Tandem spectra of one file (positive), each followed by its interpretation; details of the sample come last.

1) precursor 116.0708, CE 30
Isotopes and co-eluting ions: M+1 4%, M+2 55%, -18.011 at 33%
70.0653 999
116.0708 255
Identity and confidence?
Ion formula C5H10NO2+; adduct and structure open. Likely class: Carboxylic acids and derivatives. May be an in-source fragment. Confidence 1.00. RT 7.8 min.
Assigned peaks: m/z 116.0708 C5H10NO2+ precursor | m/z 70.0653 C4H8N+ (CH2O2 lost)

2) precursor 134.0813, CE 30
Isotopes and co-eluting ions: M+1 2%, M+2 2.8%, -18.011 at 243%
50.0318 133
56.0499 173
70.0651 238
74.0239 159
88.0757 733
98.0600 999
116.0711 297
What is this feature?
C5H12NO3+; most likely C5H11NO3 as [M+H]+. No structure assigned. Confidence 0.99. RT 7.8 min.
Assigned peaks: m/z 116.0711 C5H10NO2+ (H2O lost) | m/z 98.0600 C5H8NO+ (2 H2O lost) | m/z 88.0757 C4H10NO+ (CH2O2 lost) | m/z 74.0239 C2H4NO2+ (C3H8O lost) | m/z 70.0651 C4H8N+ (CH2O2 + H2O lost) | m/z 56.0499 C3H6N+ (C2H6O3 lost)
Structure candidates for C5H11NO3 [M+H]+, most likely first: 2-amino-4-hydroxypentanoic acid, CC(O)CC(N)C(=O)O, p=0.48 | CCC(O)C(N)C(=O)O, p=0.05 | none of these, p=0.47

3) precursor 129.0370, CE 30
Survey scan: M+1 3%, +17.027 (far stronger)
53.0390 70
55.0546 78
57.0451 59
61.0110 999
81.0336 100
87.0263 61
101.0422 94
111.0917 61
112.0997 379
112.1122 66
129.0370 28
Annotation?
Ion formula C6H9OS+; adduct and structure open. Confidence 0.95. RT 7.8 min.
Assigned peaks: m/z 129.0370 C6H9OS+ precursor | m/z 101.0422 C5H9S+ (CO lost) | m/z 87.0263 C4H7S+ (C2H2O lost) | m/z 81.0336 C5H5O+ (CH4S lost) | m/z 61.0110 C2H5S+ (C4H4O lost) | m/z 55.0546 C4H7+ (C2H2OS lost) | m/z 53.0390 C4H5+ (C2H4OS lost)
Structure candidates, most likely first: Furfuryl methyl sulfide, CSCc1ccco1 as [M+H]+, p=0.35 | 5-methylsulfanylpent-1-yn-3-one, C#CC(=O)CCSC as [M+H]+, p=0.12 | 5-methylsulfanylpent-2-enoic acid, CSCCC=CC(=O)O as [M+H-H2O]+, p=0.04 | none of these, p=0.49

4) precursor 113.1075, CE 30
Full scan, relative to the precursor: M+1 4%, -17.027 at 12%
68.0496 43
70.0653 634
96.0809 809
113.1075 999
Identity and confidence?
C6H13N2+; most likely C6H12N2 as [M+H]+. No structure assigned. Confidence 0.94. RT 7.8 min.
Assigned peaks: m/z 113.1075 C6H13N2+ precursor | m/z 96.0809 C6H10N+ (NH3 lost) | m/z 70.0653 C4H8N+ (C2H5N lost) | m/z 68.0496 C4H6N+ (C2H7N lost)

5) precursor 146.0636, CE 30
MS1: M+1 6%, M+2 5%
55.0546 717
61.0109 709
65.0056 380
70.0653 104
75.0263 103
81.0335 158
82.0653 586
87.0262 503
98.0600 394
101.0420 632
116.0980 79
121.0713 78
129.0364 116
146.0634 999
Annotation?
Ion formula C6H12NOS+; adduct and structure open. Likely class: Sulfoxides. Confidence 1.00. RT 7.8 min.
Assigned peaks: m/z 146.0634 C6H12NOS+ precursor | m/z 129.0364 C6H9OS+ (NH3 lost) | m/z 101.0420 C5H9S+ (CH3NO lost) | m/z 98.0600 C5H8NO+ (CH4S lost) | m/z 87.0262 C4H7S+ (C2H5NO lost) | m/z 82.0653 C5H8N+ (CH4OS lost) | m/z 81.0335 C5H5O+ (CH7NS lost) | m/z 75.0263 C3H7S+ (C3H5NO lost) | m/z 70.0653 C4H8N+ (C2H4OS lost) | m/z 65.0056 CH5OS+ (C5H7N lost) | m/z 61.0109 C2H5S+ (C4H7NO lost) | m/z 55.0546 C4H7+ (C2H5NOS lost)

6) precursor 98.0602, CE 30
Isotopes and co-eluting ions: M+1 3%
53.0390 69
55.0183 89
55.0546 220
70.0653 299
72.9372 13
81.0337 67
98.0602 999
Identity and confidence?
Ion formula C5H8NO+; adduct and structure open. May be an in-source fragment. Confidence 1.00. RT 7.8 min.
Assigned peaks: m/z 98.0602 C5H8NO+ precursor | m/z 81.0337 C5H5O+ (NH3 lost) | m/z 70.0653 C4H8N+ (CO lost) | m/z 55.0546 C4H7+ (HNCO lost) | m/z 55.0183 C3H3O+ (C2H5N lost) | m/z 53.0390 C4H5+ (CH3NO lost)

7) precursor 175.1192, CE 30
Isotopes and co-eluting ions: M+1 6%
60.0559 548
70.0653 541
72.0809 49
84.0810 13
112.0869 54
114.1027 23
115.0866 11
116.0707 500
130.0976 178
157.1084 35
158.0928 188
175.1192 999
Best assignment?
Putatively Arginine (C6H14N4O2, [M+H]+): NC(N)=NCCCC(N)C(=O)O. (Organic acids and derivatives > Carboxylic acids and derivatives). RT 7.8 min.
Assigned peaks: m/z 175.1192 C6H15N4O2+ precursor | m/z 158.0928 C6H12N3O2+ (NH3 lost) | m/z 157.1084 C6H13N4O+ (H2O lost) | m/z 130.0976 C5H12N3O+ (CH3NO lost) | m/z 116.0707 C5H10NO2+ (piece *CCCC(N)C(=O)O) | m/z 115.0866 C5H11N2O+ (CH4N2O lost) | m/z 114.1027 C5H12N3+ (CH3NO2 lost) | m/z 112.0869 C5H10N3+ (CH5NO2 lost) | m/z 72.0809 C4H10N+ | m/z 70.0653 C4H8N+

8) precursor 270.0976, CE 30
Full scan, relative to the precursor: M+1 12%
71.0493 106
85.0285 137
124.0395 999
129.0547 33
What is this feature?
Ion formula C12H16NO6+; adduct and structure open. Confidence 0.99. RT 7.8 min.
Assigned peaks: m/z 124.0395 C6H6NO2+ | m/z 85.0285 C4H5O2+ | m/z 71.0493 C4H7O+
Structure candidates for C12H15NO6 [M+H]+, most likely first: CC1OC([n+]2cccc(C(=O)[O-])c2)C(O)C(O)C1O (in silico), p=0.14 | CC1OC(OC(=O)c2cccnc2)C(O)C(O)C1O, p=0.07 | none of these, p=0.79

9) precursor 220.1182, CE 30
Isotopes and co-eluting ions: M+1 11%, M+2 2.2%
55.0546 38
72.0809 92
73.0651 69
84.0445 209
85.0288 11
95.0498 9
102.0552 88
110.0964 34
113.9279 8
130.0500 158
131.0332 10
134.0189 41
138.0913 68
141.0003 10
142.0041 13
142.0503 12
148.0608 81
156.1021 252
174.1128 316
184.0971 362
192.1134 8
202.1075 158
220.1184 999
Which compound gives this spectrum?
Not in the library, but it fragments like a known compound (CC(CO)NC(CCC(=O)O)C(=O)O) offset by +14.0157 = +CH2. 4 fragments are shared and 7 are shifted. Ion C9H18NO5+, neutral C9H17NO5. Suggests one more CH2 (methylated form or homolog). The formula is firmer than the structure. RT 7.8 min.
Assigned peaks: m/z 220.1184 C9H18NO5+ precursor | m/z 202.1075 C9H16NO4+ (H2O lost) | m/z 184.0971 C9H14NO3+ (2 H2O lost) | m/z 174.1128 C8H16NO3+ (CH2O2 lost) | m/z 156.1021 C8H14NO2+ (CH2O2 + H2O lost) | m/z 148.0608 C5H10NO4+ (C4H8O lost) | m/z 138.0913 C8H12NO+ (CH6O4 lost) | m/z 130.0500 C5H8NO3+ (C4H10O2 lost) | m/z 110.0964 C7H12N+ | m/z 102.0552 C4H8NO2+ | m/z 84.0445 C4H6NO+ | m/z 72.0809 C4H10N+

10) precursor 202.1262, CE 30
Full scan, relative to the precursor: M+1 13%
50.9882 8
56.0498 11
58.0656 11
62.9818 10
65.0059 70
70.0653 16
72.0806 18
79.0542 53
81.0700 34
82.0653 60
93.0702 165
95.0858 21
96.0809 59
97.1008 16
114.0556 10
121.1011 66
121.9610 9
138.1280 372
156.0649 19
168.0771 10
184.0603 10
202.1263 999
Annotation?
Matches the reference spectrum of 9-methanesulfinylnonanenitrile. Formula C10H19NOS, ion [M+H]+, structure CS(=O)CCCCCCCCC#N. Compound class: Sulfoxides. RT 7.8 min.
Assigned peaks: m/z 202.1263 C10H20NOS+ precursor | m/z 138.1280 C9H16N+ (piece *CCCCCCCCC#N) | m/z 121.1011 C9H13+ (CH7NOS lost) | m/z 96.0809 C6H10N+ (piece *CCCCCC#N) | m/z 95.0858 C7H11+ | m/z 93.0702 C7H9+ | m/z 82.0653 C5H8N+ (piece *CCCCC#N) | m/z 81.0700 C6H9+ | m/z 79.0542 C6H7+

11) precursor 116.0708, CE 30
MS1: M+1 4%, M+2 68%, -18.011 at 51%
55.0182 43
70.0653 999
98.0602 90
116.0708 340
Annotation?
Ion formula C5H10NO2+; adduct and structure open. May be an in-source fragment. Confidence 1.00. RT 7.8 min.
Assigned peaks: m/z 116.0708 C5H10NO2+ precursor | m/z 98.0602 C5H8NO+ (H2O lost) | m/z 70.0653 C4H8N+ (CH2O2 lost) | m/z 55.0182 C3H3O+ (C2H7NO lost)

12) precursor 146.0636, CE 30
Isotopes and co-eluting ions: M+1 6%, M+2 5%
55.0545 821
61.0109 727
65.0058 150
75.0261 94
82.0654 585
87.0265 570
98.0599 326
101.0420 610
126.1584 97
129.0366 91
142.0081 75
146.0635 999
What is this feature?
Ion formula C6H12NOS+; adduct and structure open. Likely class: Sulfoxides. Confidence 1.00. RT 7.8 min.
Assigned peaks: m/z 146.0635 C6H12NOS+ precursor | m/z 129.0366 C6H9OS+ (NH3 lost) | m/z 101.0420 C5H9S+ (CH3NO lost) | m/z 98.0599 C5H8NO+ (CH4S lost) | m/z 87.0265 C4H7S+ (C2H5NO lost) | m/z 82.0654 C5H8N+ (CH4OS lost) | m/z 75.0261 C3H7S+ (C3H5NO lost) | m/z 65.0058 CH5OS+ (C5H7N lost) | m/z 61.0109 C2H5S+ (C4H7NO lost) | m/z 55.0545 C4H7+ (C2H5NOS lost)

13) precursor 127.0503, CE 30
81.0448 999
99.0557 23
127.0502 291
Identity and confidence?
C5H7N2O2+; most likely C5H6N2O2 as [M+H]+. No structure assigned. Confidence 0.95. RT 7.8 min.
Assigned peaks: m/z 127.0502 C5H7N2O2+ precursor | m/z 81.0448 C4H5N2+ (CH2O2 lost)
Structure candidates for C5H6N2O2 [M+H]+, most likely first: 4-imidazoleacetic acid, O=C(O)Cc1cnc[nH]1, p=0.41 | 1-Imidazoleacetic acid, O=C(O)Cn1ccnc1, p=0.05 | 2-(1H-imidazol-2-yl)acetic acid, O=C(O)Cc1ncc[nH]1, p=0.04 | none of these, p=0.50

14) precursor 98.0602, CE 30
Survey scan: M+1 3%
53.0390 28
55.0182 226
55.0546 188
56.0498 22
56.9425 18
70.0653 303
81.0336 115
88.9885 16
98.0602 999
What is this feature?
Ion formula C5H8NO+; adduct and structure open. Confidence 1.00. RT 7.8 min.
Assigned peaks: m/z 98.0602 C5H8NO+ precursor | m/z 81.0336 C5H5O+ (NH3 lost) | m/z 70.0653 C4H8N+ (CO lost) | m/z 56.0498 C3H6N+ (C2H2O lost) | m/z 55.0546 C4H7+ (HNCO lost) | m/z 55.0182 C3H3O+ (C2H5N lost) | m/z 53.0390 C4H5+ (CH3NO lost)

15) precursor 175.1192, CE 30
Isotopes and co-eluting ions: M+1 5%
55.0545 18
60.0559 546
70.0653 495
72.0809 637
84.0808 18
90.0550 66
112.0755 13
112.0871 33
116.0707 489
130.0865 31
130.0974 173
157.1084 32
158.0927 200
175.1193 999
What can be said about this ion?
Level 2: Arginine | C6H14N4O2 | [M+H]+ | C(CCN=C(N)N)C(N)C(=O)O. Belongs to Organic acids and derivatives > Carboxylic acids and derivatives. RT 7.9 min.
Assigned peaks: m/z 175.1193 C6H15N4O2+ precursor | m/z 158.0927 C6H12N3O2+ (NH3 lost) | m/z 157.1084 C6H13N4O+ (H2O lost) | m/z 130.0974 C5H12N3O+ (CH3NO lost) | m/z 116.0707 C5H10NO2+ (piece *CCCC(N)C(=O)O) | m/z 112.0871 C5H10N3+ (CH5NO2 lost) | m/z 72.0809 C4H10N+ | m/z 70.0653 C4H8N+

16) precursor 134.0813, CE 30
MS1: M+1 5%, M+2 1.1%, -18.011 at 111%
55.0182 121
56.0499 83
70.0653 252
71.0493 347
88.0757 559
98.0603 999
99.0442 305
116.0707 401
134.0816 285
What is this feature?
C5H12NO3+; most likely C5H11NO3 as [M+H]+. No structure assigned. Likely class: Carboxylic acids and derivatives. Confidence 0.98. RT 7.9 min.
Assigned peaks: m/z 134.0816 C5H12NO3+ precursor | m/z 116.0707 C5H10NO2+ (H2O lost) | m/z 99.0442 C5H7O2+ (H2O + NH3 lost) | m/z 98.0603 C5H8NO+ (2 H2O lost) | m/z 88.0757 C4H10NO+ (CH2O2 lost) | m/z 71.0493 C4H7O+ (CH5NO2 lost) | m/z 70.0653 C4H8N+ (CH2O2 + H2O lost) | m/z 56.0499 C3H6N+ (C2H6O3 lost) | m/z 55.0182 C3H3O+ (C2H9NO2 lost)
Structure candidates for C5H11NO3 [M+H]+, most likely first: 5-amino-4-hydroxypentanoic acid, NCC(O)CCC(=O)O, p=0.09 | 4-amino-5-hydroxypentanoic acid, NC(CO)CCC(=O)O, p=0.05 | none of these, p=0.86

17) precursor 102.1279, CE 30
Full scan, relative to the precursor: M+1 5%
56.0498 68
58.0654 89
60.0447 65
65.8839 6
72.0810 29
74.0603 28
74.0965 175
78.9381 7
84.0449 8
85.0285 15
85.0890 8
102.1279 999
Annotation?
Ion formula C6H16N+; adduct and structure open. Likely class: Organonitrogen compounds. May be an in-source fragment. Confidence 1.00. RT 7.9 min.
Assigned peaks: m/z 102.1279 C6H16N+ precursor | m/z 74.0965 C4H12N+ (C2H4 lost) | m/z 72.0810 C4H10N+ (C2H6 lost) | m/z 58.0654 C3H8N+ (C3H8 lost)

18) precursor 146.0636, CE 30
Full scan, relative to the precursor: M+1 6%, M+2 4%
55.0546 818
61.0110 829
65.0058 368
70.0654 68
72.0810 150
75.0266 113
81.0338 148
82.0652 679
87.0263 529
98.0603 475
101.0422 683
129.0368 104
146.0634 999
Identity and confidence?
Ion formula C6H12NOS+; adduct and structure open. Likely class: Sulfoxides. Confidence 1.00. RT 7.9 min.
Assigned peaks: m/z 146.0634 C6H12NOS+ precursor | m/z 129.0368 C6H9OS+ (NH3 lost) | m/z 101.0422 C5H9S+ (CH3NO lost) | m/z 98.0603 C5H8NO+ (CH4S lost) | m/z 87.0263 C4H7S+ (C2H5NO lost) | m/z 82.0652 C5H8N+ (CH4OS lost) | m/z 81.0338 C5H5O+ (CH7NS lost) | m/z 75.0266 C3H7S+ (C3H5NO lost) | m/z 72.0810 C4H10N+ (C2H2OS lost) | m/z 70.0654 C4H8N+ (C2H4OS lost) | m/z 65.0058 CH5OS+ (C5H7N lost) | m/z 61.0110 C2H5S+ (C4H7NO lost) | m/z 55.0546 C4H7+ (C2H5NOS lost)

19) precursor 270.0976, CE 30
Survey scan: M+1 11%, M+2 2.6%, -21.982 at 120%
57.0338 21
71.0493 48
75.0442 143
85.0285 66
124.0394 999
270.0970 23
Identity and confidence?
Ion formula C12H16NO6+; adduct and structure open. Confidence 0.99. RT 7.9 min.
Assigned peaks: m/z 270.0970 C12H16NO6+ precursor | m/z 124.0394 C6H6NO2+ | m/z 85.0285 C4H5O2+ | m/z 75.0442 C3H7O2+ | m/z 71.0493 C4H7O+
Structure candidates for C12H15NO6 [M+H]+, most likely first: CC1OC([n+]2cccc(C(=O)[O-])c2)C(O)C(O)C1O (in silico), p=0.14 | CC1OC(OC(=O)c2cccnc2)C(O)C(O)C1O, p=0.07 | none of these, p=0.79

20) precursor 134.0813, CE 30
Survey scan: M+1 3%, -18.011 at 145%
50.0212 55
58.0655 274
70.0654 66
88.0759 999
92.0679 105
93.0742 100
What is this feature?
C5H12NO3+; most likely C5H11NO3 as [M+H]+. No structure assigned. Likely class: Carboxylic acids and derivatives. Confidence 0.99. RT 7.9 min.
Assigned peaks: m/z 88.0759 C4H10NO+ (CH2O2 lost) | m/z 70.0654 C4H8N+ (CH2O2 + H2O lost) | m/z 58.0655 C3H8N+ (C2H4O3 lost)
Structure candidates for C5H11NO3 [M+H]+, most likely first: 2-Amino-4-hydroxy-3-methylbutanoic acid, CC(CO)C(N)C(=O)O, p=0.28 | none of these, p=0.72

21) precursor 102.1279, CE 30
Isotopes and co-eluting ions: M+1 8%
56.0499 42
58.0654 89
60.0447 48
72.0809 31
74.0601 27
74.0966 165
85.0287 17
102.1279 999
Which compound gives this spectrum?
Ion formula C6H16N+; adduct and structure open. Likely class: Organonitrogen compounds. May be an in-source fragment. Confidence 1.00. RT 7.9 min.
Assigned peaks: m/z 102.1279 C6H16N+ precursor | m/z 74.0966 C4H12N+ (C2H4 lost) | m/z 72.0809 C4H10N+ (C2H6 lost) | m/z 58.0654 C3H8N+ (C3H8 lost)

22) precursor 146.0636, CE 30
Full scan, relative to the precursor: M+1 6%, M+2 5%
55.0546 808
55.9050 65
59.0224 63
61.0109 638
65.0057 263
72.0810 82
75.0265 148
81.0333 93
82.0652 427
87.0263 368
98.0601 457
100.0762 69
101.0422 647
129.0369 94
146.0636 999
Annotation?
Ion formula C6H12NOS+; adduct and structure open. Likely class: Sulfoxides. Confidence 1.00. RT 8.0 min.
Assigned peaks: m/z 146.0636 C6H12NOS+ precursor | m/z 129.0369 C6H9OS+ (NH3 lost) | m/z 101.0422 C5H9S+ (CH3NO lost) | m/z 100.0762 C5H10NO+ (CH2S lost) | m/z 98.0601 C5H8NO+ (CH4S lost) | m/z 87.0263 C4H7S+ (C2H5NO lost) | m/z 82.0652 C5H8N+ (CH4OS lost) | m/z 81.0333 C5H5O+ (CH7NS lost) | m/z 75.0265 C3H7S+ (C3H5NO lost) | m/z 72.0810 C4H10N+ (C2H2OS lost) | m/z 65.0057 CH5OS+ (C5H7N lost) | m/z 61.0109 C2H5S+ (C4H7NO lost) | m/z 55.0546 C4H7+ (C2H5NOS lost)

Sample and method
Species: Arabidopsis thaliana
Acquired on: Thermo Q Exactive HF hybrid Orbitrap
Method: HILIC amide, positive mode
Material: plant tissue
Data set: Arabidopsis Nit1 knockout metabolomics
Repository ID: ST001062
